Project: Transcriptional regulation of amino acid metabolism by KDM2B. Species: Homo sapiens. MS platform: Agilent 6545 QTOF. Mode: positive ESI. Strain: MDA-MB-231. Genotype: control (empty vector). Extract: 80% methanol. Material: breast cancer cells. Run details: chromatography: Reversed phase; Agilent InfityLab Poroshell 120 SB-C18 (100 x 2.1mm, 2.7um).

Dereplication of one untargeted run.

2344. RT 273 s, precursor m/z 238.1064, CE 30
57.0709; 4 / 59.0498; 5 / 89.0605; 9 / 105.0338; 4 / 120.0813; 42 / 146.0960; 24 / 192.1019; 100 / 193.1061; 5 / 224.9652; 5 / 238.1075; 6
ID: Likely formula C12H15NO4 ([M+H]+, ion C12H16NO4+).
Ranked candidates for C12H15NO4 [M+H]+: N-lactoyl-phenylalanine, CC(O)C(=O)NC(Cc1ccccc1)C(=O)O 0.15 | 3-hydroxypropionyl phenylalanine, O=C(CCO)NC(Cc1ccccc1)C(=O)O 0.07 | other 0.78

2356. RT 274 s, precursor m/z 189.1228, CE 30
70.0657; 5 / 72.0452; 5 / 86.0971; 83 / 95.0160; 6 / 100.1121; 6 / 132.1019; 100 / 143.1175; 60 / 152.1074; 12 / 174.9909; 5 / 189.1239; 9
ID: Likely formula C8H16N2O3 ([M+H]+, ion C8H17N2O3+).
Ranked candidates for C8H16N2O3 [M+H]+: Gly-Ile, CCC(C)C(NC(=O)CN)C(=O)O 0.15 | Gly-Leu, CC(C)CC(NC(=O)CN)C(=O)O 0.12 | other 0.73

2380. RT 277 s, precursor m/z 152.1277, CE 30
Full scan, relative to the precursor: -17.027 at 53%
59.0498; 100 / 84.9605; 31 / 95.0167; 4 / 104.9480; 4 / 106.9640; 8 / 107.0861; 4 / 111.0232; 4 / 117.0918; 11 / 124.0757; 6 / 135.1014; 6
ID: Likely formula C6H14O3 ([M+NH4]+, ion C6H18NO3+). Likely class: Organooxygen compounds.
Ranked candidates for C6H14O3 [M+NH4]+: poly(propylene glycol) macromolecule, CC(O)COC(C)CO 0.12 | 1,1'-oxydi-2-propanol, CC(O)COCC(C)O 0.12 | 3-(3-hydroxypropoxy)propan-1-ol, OCCCOCCCO 0.04 | other 0.72

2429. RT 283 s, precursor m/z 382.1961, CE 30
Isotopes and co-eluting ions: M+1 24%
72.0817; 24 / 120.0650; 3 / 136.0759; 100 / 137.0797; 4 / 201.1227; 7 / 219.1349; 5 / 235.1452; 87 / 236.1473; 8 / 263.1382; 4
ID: Likely formula C18H27N3O6 ([M+H]+, ion C18H28N3O6+).
Ranked candidates for C18H27N3O6 [M+H]+: Tyr-Val-Thr, CC(C)C(NC(=O)C(N)Cc1ccc(O)cc1)C(=O)NC(C(=O)O)C(C)O 0.48 | other 0.52

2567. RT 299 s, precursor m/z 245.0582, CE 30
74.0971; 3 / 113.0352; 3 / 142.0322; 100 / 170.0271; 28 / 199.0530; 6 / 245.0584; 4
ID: Likely formula C9H12N2O4S ([M+H]+, ion C9H13N2O4S+).
Ranked candidates for C9H12N2O4S [M+H]+: O=C(O)CNC(=O)C1CSC2CCC(=O)N21 (in silico) 0.13 | Cc1sc(=O)n(CC(=O)NCC(=O)O)c1C 0.06 | other 0.81
